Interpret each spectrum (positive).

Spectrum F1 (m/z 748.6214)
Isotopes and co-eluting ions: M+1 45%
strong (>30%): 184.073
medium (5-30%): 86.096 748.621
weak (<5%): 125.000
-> Lipid PC O-34:0 (C42H86NO7P, [M+H]+); chains and positions are not fixed. Confidence 0.99. RT = 6.4 min Collision energy 30.
Fragment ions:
748.621: C42H87NO7P+ (precursor)
184.073: C5H15NO4P+
125.000: C2H6O4P+
86.096: C5H12N+

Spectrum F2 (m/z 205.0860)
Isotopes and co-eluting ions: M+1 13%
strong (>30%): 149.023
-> The ion is C12H13O3+. May be an in-source fragment. Confidence 0.99. RT = 6.4 min Collision energy 30.
Fragment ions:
149.023: C8H5O3+ (loss of C4H8)

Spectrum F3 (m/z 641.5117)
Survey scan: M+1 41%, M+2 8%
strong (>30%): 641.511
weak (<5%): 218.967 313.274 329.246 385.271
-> C39H70NaO5+; most likely C39H70O5 as [M+Na]+. No structure assigned. Likely class: Glycerolipids. Confidence 0.92. RT = 6.4 min Collision energy 30.
Fragment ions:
641.511: C39H70NaO5+ (precursor)
385.271: C23H38NaO3+
313.274: C19H37O3+

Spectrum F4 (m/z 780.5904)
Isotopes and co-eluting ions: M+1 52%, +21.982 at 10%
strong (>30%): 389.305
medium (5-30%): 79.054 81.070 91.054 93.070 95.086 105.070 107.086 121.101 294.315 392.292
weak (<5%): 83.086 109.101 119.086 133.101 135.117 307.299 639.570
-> The ion is C45H83NO7P+. Likely class: Glycerophospholipids. Confidence 1.00. RT = 6.4 min Collision energy 30.
Fragment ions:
639.570: C43H75O3+
392.292: C20H43NO4P+
389.305: C25H41O3+
307.299: C21H39O+
294.315: C20H40N+
121.101: C9H13+
119.086: C9H11+
109.101: C8H13+
107.086: C8H11+
105.070: C8H9+
95.086: C7H11+
93.070: C7H9+
91.054: C7H7+
81.070: C6H9+
79.054: C6H7+

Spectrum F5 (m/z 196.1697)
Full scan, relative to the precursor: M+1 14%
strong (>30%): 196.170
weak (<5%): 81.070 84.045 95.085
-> The ion is C12H22NO+. Confidence 1.00. RT = 6.4 min Collision energy 30.
Fragment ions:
196.170: C12H22NO+ (precursor)
95.085: C7H11+
84.045: C4H6NO+
81.070: C6H9+

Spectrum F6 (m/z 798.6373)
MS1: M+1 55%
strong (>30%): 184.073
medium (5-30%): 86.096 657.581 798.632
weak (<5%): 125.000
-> Level 3: PC O-38:3 | C46H88NO7P | [M+H]+. RT = 6.4 min Collision energy 30.
Fragment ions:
798.632: C46H89NO7P+ (precursor)
657.581: C43H77O4+
184.073: C5H15NO4P+
125.000: C2H6O4P+
86.096: C5H12N+

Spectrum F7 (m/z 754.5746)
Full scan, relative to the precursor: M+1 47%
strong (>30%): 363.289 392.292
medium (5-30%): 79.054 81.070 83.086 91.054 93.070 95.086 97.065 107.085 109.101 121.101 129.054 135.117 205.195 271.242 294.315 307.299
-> C43H81NO7P+; most likely C43H80NO7P as [M+H]+. No structure assigned. Likely class: Glycerophospholipids. Confidence 0.96. RT = 6.4 min Collision energy 30.
Fragment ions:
392.292: C20H43NO4P+
363.289: C23H39O3+
307.299: C21H39O+
294.315: C20H40N+
271.242: C20H31+
205.195: C15H25+
135.117: C10H15+
129.054: C6H9O3+
121.101: C9H13+
109.101: C8H13+
107.085: C8H11+
97.065: C6H9O+
95.086: C7H11+
93.070: C7H9+
91.054: C7H7+
83.086: C6H11+
81.070: C6H9+
79.054: C6H7+

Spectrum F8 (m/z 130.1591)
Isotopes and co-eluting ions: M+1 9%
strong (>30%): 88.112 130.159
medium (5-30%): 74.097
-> The ion is C8H20N+. Likely class: Organonitrogen compounds. Confidence 1.00. RT = 6.4 min Collision energy 30.
Fragment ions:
130.159: C8H20N+ (precursor)
88.112: C5H14N+ (loss of C3H6)
74.097: C4H12N+ (loss of C4H8)

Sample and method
Species: Homo sapiens
Mass spectrometer: Thermo Q Exactive HF hybrid Orbitrap
Study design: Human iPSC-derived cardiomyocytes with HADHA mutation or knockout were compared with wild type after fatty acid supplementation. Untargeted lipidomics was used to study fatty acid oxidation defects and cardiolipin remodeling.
Material: iPSC-derived cardiomyocytes
Genotype: HADHA mutant
Mass range: lowmz
Treatment: fatty acid supplementation
Method: reversed phase C18, positive mode
Time: 12 days
Dataset: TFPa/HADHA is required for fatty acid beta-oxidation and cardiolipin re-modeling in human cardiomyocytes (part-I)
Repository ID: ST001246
